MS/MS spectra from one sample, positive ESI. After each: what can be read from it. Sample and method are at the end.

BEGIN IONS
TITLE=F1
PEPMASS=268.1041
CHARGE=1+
74.097 4
136.062 100 C5H6N5+
224.249 2
234.902 2
244.888 4
268.103 4 precursor
END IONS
Composition C10H14N5O4+; not identified further. It comes off at 92 s.
Chance of each structure for C10H13N5O4 [M+H]+: 2-(hydroxymethyl)-5-(2-imino-1H-purin-9-yl)oxolane-3,4-diol, N=c1nc2c(c[nH]1)ncn2C1OC(CO)C(O)C1O 0.16 | Adenosine, Nc1ncnc2c1ncn2C1OC(CO)C(O)C1O 0.08 | Nc1nncc2c1ncn2C1OC(CO)C(O)C1O 0.05 | none of these 0.71

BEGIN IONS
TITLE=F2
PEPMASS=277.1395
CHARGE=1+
56.050 12 C3H6N+
58.066 38
74.024 5
74.061 11
84.045 57 C4H6NO+
84.081 6
102.055 42 C4H8NO2+
102.092 100 C5H12NO+
130.050 16 C5H8NO3+
130.086 12
148.097 90 C6H14NO3+
168.066 6
170.081 12
185.092 5
214.071 4
231.098 6
245.078 6
260.113 5 C11H18NO6+
END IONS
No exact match. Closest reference: gamma-Glutamylleucine, CC(C)CC(NC(=O)CCC(N)C(=O)O)C(=O)O ([M+H]+ 261.1445), shifted by +15.9949 (+O). So [M+H]+ of C11H20N2O6. Treat the relationship as a lead only. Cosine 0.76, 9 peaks. It comes off at 75 s.

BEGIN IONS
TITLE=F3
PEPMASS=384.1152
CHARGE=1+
64.968 5
107.994 6
119.994 7
136.062 14 C5H6N5+ protonated adenine
162.078 16 C7H8N5+
188.057 11 C8H6N5O+
192.052 11 C7H6N5O2+
206.068 9 C8H8N5O2+
234.061 8 C8H12NO7+
252.073 100
264.178 6
334.755 6
END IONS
C14H17N5O8, seen as [M+H]+. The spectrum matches S-N6-succinyladenosine, O=C(O)CC(Nc1ncnc2c1ncn2C1OC(CO)C(O)C1O)C(=O)O (MSI level 2). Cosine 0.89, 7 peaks. It comes off at 116 s.

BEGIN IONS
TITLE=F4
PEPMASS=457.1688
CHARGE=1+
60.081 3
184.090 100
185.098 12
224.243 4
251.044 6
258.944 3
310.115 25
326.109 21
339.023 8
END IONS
Unassigned. It comes off at 64 s.

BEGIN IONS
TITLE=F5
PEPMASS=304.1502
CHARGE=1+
72.081 22 C4H10N+
84.045 26 C4H6NO+
85.948 3
86.097 4 C5H12N+
112.076 14 C6H10NO+
129.102 15 C6H13N2O+
130.050 16 C5H8NO3+
158.081 100 C7H12NO3+
175.108 37 C7H15N2O3+
241.081 4
258.867 3
END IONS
Ion C12H22N3O6+, likely [M+H]+ of C12H21N3O6; structure open. Likely class: Carboxylic acids and derivatives. It comes off at 72 s.
Chance of each structure for C12H21N3O6 [M+H]+: CCNC(=O)CCC(NC(=O)CCC(N)C(=O)O)C(=O)O (in silico) 0.18 | none of these 0.82

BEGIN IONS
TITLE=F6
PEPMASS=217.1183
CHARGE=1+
72.984 4
84.045 42 C4H6NO+
95.087 4 C7H11+
98.060 6 C5H8NO+
111.092 63 C6H11N2+
112.076 13 C6H10NO+
126.055 24 C6H8NO2+
129.102 69 C6H13N2O+
130.050 84 C5H8NO3+
137.047 4
157.097 16 C7H13N2O2+
158.081 76 C7H12NO3+
171.113 100 C8H15N2O2+
172.060 7 C7H10NO4+
175.108 27 C7H15N2O3+
193.947 8
199.107 6 C9H15N2O3+
217.120 4 precursor
END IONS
Ion C9H17N2O4+, likely [M+H]+ of C9H16N2O4; structure open. It comes off at 85 s.

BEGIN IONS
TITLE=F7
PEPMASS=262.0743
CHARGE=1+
56.050 49 C3H6N+
61.011 40 C2H5S+
84.020 4
85.029 15 C4H5O2+
87.027 8 C4H7S+
104.053 100 C4H10NS+
130.050 10 C5H8NO3+
133.032 31 C5H9O2S+
168.065 18 C8H10NO3+
216.069 15 C9H14NO3S+
224.249 7
244.158 4
262.075 14 precursor
END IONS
Composition C10H16NO5S+; not identified further. It comes off at 86 s.
Chance of each structure for C10H15NO5S [M+H]+: CSCCC(NC(=O)C1CCC(=O)O1)C(=O)O (in silico) 0.05 | CSCCC(NC(=O)C1=COCCO1)C(=O)O 0.05 | CSCCC(NC(=O)CCC(=O)C=O)C(=O)O (in silico) 0.04 | none of these 0.86

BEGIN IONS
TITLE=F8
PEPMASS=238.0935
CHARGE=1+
124.051 3 C5H6N3O+
165.063 4
165.078 4 C7H9N4O+
177.064 25 C7H7N5O+•
178.072 73 C7H8N5O+
185.045 4 C9H5N4O+
191.081 4
192.088 41 C8H10N5O+
193.056 5
193.073 8 C8H9N4O2+
194.068 43 C7H8N5O2+
202.072 15 C9H8N5O+
220.083 100 C9H10N5O2+
221.067 6 C9H9N4O3+
224.251 4
233.122 2
238.093 97 precursor
END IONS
Neutral formula C9H11N5O3 ([M+H]+); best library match Biopterin, SMILES CC(O)C(O)c1cnc2[nH]c(N)nc(=O)c2n1. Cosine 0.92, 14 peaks. It comes off at 68 s.

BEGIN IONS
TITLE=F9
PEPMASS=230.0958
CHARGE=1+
60.081 26 C3H10N+
68.050 2 C4H6N+
69.058 4
72.045 3
72.081 3
86.006 2 C3H4NS+
100.022 3 C4H6NS+
100.076 48
114.092 4
127.033 100 C5H7N2S+
184.097 13
186.106 29 C8H16N3S+
230.097 10 precursor
END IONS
C9H16N3O2S, [M]+: Ergothioneine or an isomer (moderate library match). C[N+](C)(C)C(Cc1c[nH]c(=S)[nH]1)C(=O)O. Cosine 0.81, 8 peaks. It comes off at 77 s.

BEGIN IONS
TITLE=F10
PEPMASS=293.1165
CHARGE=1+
61.011 13 C2H5S+
70.066 49 C4H8N+
84.045 49 C4H6NO+
116.070 6 C5H10NO2+
118.069 100 C5H12NS+
130.050 14 C5H8NO3+
136.075 6 C8H10NO+
147.047 78 C6H11O2S+
149.024 12 C8H5O3+
160.132 6
164.074 71 C6H14NO2S+
224.235 5
END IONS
Ion C11H21N2O5S+, likely [M+H]+ of C11H20N2O5S; structure open. It comes off at 117 s.
Chance of each structure for C11H20N2O5S [M+H]+: CSCCCC(NC(=O)CCC(N)C(=O)O)C(=O)O (in silico) 0.21 | none of these 0.79

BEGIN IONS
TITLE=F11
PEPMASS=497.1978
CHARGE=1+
84.045 10 C4H6NO+
96.045 5
98.060 5 C5H8NO+
126.055 48 C6H8NO2+
138.055 100 C7H8NO2+
144.066 18 C6H10NO3+
168.065 31 C8H10NO3+
186.076 23 C8H12NO4+
204.087 37 C8H14NO5+ HexNAc oxonium
276.107 4
END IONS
Neutral formula C19H32N2O13 ([M+H]+); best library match (NAG)(NAM)-None, SMILES CC(=O)NC1C(OC2C(CO)OC(O)C(NC(C)=O)C2OC(C)C(=O)O)OC(CO)C(O)C1O. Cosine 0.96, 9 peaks. It comes off at 71 s.

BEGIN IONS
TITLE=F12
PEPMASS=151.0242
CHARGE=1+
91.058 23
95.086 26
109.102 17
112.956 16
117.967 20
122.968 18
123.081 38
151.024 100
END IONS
Unassigned. It comes off at 181 s.

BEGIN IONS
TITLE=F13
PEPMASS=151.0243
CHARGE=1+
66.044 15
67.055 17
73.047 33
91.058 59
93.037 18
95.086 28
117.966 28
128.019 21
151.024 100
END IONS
No confident match or formula. It comes off at 116 s.

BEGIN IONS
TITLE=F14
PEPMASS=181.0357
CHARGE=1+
80.945 1
98.036 1 C3H4N3O+
100.051 1
108.019 1 C4H2N3O+
110.035 10 C4H4N3O+
126.030 2 C4H4N3O2+
128.045 2
136.014 1
138.030 1 C5H4N3O2+
143.002 2
153.041 5 C5H5N4O2+
154.025 6 C5H4N3O3+
156.040 3
158.017 2
163.026 1
164.009 3
175.987 1
181.036 100 precursor
END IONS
Ion C6H5N4O3+, likely [M+H]+ of C6H4N4O3; structure open. It comes off at 73 s.
Chance of each structure for C6H4N4O3 [M+H]+: Violapterin, Oc1cnc2c(O)nc(O)nc2n1 0.29 | O=c1cnc2[nH]c(=O)[nH]c(=O)c2[nH]1 0.19 | 6,7-dihydroxy-3H-pteridin-4-one, O=c1[nH]cnc2nc(O)c(O)nc12 0.04 | none of these 0.48

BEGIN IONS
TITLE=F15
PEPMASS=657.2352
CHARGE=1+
84.045 15 C4H6NO+
96.045 12 C5H6NO+
98.061 9 C5H8NO+
109.029 8 C6H5O2+
124.039 11 C6H6NO2+
126.055 100 C6H8NO2+
138.055 59 C7H8NO2+
144.066 8 C6H10NO3+
168.065 67 C8H10NO3+
186.076 21 C8H12NO4+
196.061 15 C9H10NO4+
204.087 31 C8H14NO5+
214.071 23 C9H12NO5+
224.234 8
256.082 37 C11H14NO6+
274.091 29
292.101 11 C21H12N2+•
328.737 6
END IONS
Composition C25H41N2O18+; not identified further. It comes off at 69 s.

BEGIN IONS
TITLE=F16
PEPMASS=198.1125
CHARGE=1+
68.050 10 C4H6N+
69.070 45 C5H9+
84.045 98 C4H6NO+
85.029 19 C4H5O2+
86.097 36 C5H12N+
95.061 6
96.045 27 C5H6NO+
102.055 16 C4H8NO2+
114.055 42 C5H8NO2+
124.113 9 C8H14N+
130.050 22 C5H8NO3+
142.051 5 C6H8NO3+
142.160 9
152.107 58 C9H14NO+
170.117 100 C9H16NO2+
174.988 6
192.949 7
198.112 23 precursor
END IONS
Composition C10H16NO3+; not identified further. Likely class: Carboxylic acids and derivatives. It comes off at 130 s.

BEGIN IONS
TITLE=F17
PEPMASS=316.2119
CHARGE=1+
62.061 7 C2H8NO+
81.070 9 C6H9+
84.081 3
102.092 100 C5H12NO+
115.039 6 C5H7O3+
123.117 22 C9H15+
128.107 4
316.212 18 precursor
END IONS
Ion C16H30NO5+, likely [M+H]+ of C16H29NO5; structure open. It comes off at 160 s.
Chance of each structure for C16H29NO5 [M+H]+: COC(=O)CCC(=O)OCCN1C(C)(C)CC(O)CC1(C)C 0.11 | CC1(C)CC(OC(=O)CCCC(=O)O)CC(C)(C)N1CCO (in silico) 0.03 | COC(=O)CCC(=O)OC1CC(C)(C)N(CCO)C(C)(C)C1 (in silico) 0.03 | none of these 0.83

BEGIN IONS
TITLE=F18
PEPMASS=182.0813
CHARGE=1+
56.050 3
91.055 11 C7H7+
95.050 4 C6H7O+
116.966 3
119.049 27 C8H7O+
123.044 44 C7H7O2+
130.982 5
136.076 100 C8H10NO+
144.997 2
147.044 18 C9H7O2+
154.073 8
159.013 22
165.055 31 C9H9O3+
182.082 2 precursor
END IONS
Level 2: Tyrosine | C9H11NO3 | [M+H]+ | NC(Cc1ccc(O)cc1)C(=O)O. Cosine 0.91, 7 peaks. It comes off at 70 s.

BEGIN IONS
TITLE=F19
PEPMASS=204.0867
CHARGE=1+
60.894 3
61.029 6 C2H5O2+
84.045 29 C4H6NO+
96.045 10 C5H6NO+
97.029 7 C5H5O2+
98.060 9 C5H8NO+
101.017 3
109.029 7 C6H5O2+
126.055 41 C6H8NO2+
127.040 3
128.108 7
138.055 100 C7H8NO2+
139.074 3
144.066 32 C6H10NO3+
158.117 4
168.065 15 C8H10NO3+
186.076 5 C8H12NO4+
204.086 4 precursor
END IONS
Composition C8H14NO5+; not identified further. Possibly an in-source product of F15. It comes off at 72 s.

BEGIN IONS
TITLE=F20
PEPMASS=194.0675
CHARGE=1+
58.066 1
113.964 1
122.035 3 C5H4N3O+
124.051 1 C5H6N3O+
135.044 2
149.046 3 C6H5N4O+
153.041 1
166.073 4 C6H8N5O+
167.057 16 C6H7N4O2+
170.915 1
176.057 1
177.041 7 C7H5N4O2+
179.044 1
188.924 3
194.067 100 precursor
END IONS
Ion C7H8N5O2+, likely [M+H]+ of C7H7N5O2; structure open. It comes off at 102 s.
Chance of each structure for C7H7N5O2 [M+H]+: 6-(hydroxymethyl)-2-imino-1H-pteridin-4-ol, N=c1nc(O)c2nc(CO)cnc2[nH]1 0.43 | 2-amino-3-methyl-5H-pteridine-4,6-dione, Cn1c(N)nc2ncc(=O)[nH]c2c1=O 0.08 | 2-amino-7-methyl-3,5-dihydropteridine-4,6-dione, Cc1nc2[nH]c(=N)nc(O)c2[nH]c1=O 0.05 | 2-amino-3-methyl-8H-pteridine-4,7-dione, Cn1c(N)nc2[nH]c(=O)cnc2c1=O 0.03 | none of these 0.41

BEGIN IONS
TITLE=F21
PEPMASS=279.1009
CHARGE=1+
56.050 31 C3H6N+
61.011 10 C2H5S+
84.045 70 C4H6NO+
87.027 3 C4H7S+
102.055 12 C4H8NO2+
104.053 100 C4H10NS+
122.060 4 C7H8NO+
130.050 22 C5H8NO3+
131.016 3 C5H7O2S+
133.032 79 C5H9O2S+
150.058 82 C5H12NO2S+
168.065 11 C8H10NO3+
170.063 4 C8H12NOS+
216.069 10 C9H14NO3S+
262.074 6
279.101 4 precursor
END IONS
Neutral formula C10H18N2O5S ([M+H]+); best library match gamma-Glutamylmethionine, SMILES CSCCC(N=C(O)CCC(N)C(=O)O)C(=O)O. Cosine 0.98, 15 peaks. It comes off at 88 s.

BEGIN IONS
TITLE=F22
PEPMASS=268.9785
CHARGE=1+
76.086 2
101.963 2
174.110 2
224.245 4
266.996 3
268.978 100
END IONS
No annotation. It comes off at 105 s.

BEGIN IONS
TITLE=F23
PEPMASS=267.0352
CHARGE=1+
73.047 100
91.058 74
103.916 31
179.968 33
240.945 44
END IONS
Unassigned. It comes off at 126 s.

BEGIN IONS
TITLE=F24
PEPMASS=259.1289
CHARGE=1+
67.055 3
84.045 87 C4H6NO+
84.081 100 C5H10N+
85.065 2
86.097 10 C5H12N+
95.050 16
102.055 3 C4H8NO2+
112.076 3
113.060 38
130.050 28 C5H8NO3+
130.086 65 C6H12NO2+
150.091 4 C9H12NO+
196.097 16 C10H14NO3+
198.113 2 C10H16NO3+
218.814 3
242.103 9 C11H16NO5+
259.129 4 precursor
END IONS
Level 3: related to the [M+H]+ ion of gamma-Glutamylleucine, CC(C)CC(NC(=O)CCC(N)C(=O)O)C(=O)O, with -H2 (-2.0157 Da). That gives C11H18N2O5 ([M+H]+). Treat the relationship as a lead only. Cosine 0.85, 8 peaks. It comes off at 94 s.

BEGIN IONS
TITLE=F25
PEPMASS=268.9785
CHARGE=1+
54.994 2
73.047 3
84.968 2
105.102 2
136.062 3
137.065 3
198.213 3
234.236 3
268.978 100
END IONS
Not annotated. It comes off at 111 s.

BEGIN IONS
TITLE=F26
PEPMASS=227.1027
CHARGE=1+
70.066 37 C4H8N+ pyrrolinium (proline/pyrrolidine immonium)
84.045 71 C4H6NO+
86.097 3
116.071 100 C5H10NO2+
181.097 12 C9H13N2O2+
209.092 5 C10H13N2O3+
220.860 2
220.881 3
227.103 14 precursor
END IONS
Neutral formula C10H14N2O4 ([M+H]+); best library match PyroGlu-Pro, SMILES O=C1CCC(C(=O)N2CCCC2C(=O)O)N1. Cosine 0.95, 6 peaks. It comes off at 97 s.

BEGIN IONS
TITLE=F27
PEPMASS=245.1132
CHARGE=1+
60.081 2
70.066 100 C4H8N+
72.081 11 C4H10N+
84.045 79 C4H6NO+
99.044 3
100.076 4 C5H10NO+
102.055 3
114.091 4 C6H12NO+
115.095 3
116.071 74 C5H10NO2+
130.050 28 C5H8NO3+
182.081 22 C9H12NO3+
184.096 5
186.131 4
228.087 10 C10H14NO5+
245.113 3 precursor
END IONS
Ion C10H17N2O5+, likely [M+H]+ of C10H16N2O5; structure open. It comes off at 71 s.

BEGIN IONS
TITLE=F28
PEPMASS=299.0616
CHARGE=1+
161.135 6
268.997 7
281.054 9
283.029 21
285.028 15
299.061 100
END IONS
Unknown. It comes off at 176 s.

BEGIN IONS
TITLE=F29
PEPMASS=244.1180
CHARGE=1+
69.071 49 C5H9+
73.065 9 C4H9O+
84.045 3
85.029 7 C4H5O2+
86.097 21 C5H12N+
97.065 4 C6H9O+
102.055 5 C4H8NO2+
115.076 9 C6H11O2+
130.050 75 C5H8NO3+
142.050 10 C6H8NO3+
156.065 4
169.086 2
198.113 100 C10H16NO3+
244.118 48 precursor
END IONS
Ion C11H18NO5+, likely [M+H]+ of C11H17NO5; structure open. Likely class: Carboxylic acids and derivatives. It comes off at 130 s.

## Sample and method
Organism or sample type: Phormidium molle SAG 26.99
MS platform: Q Exactive HF
Study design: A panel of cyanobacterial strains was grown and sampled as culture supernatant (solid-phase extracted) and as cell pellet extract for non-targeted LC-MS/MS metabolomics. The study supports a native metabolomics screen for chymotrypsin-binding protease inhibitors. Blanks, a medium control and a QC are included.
Material: cell pellet
Method: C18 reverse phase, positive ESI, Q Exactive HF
Extract: methanol-water (4:1)
Project: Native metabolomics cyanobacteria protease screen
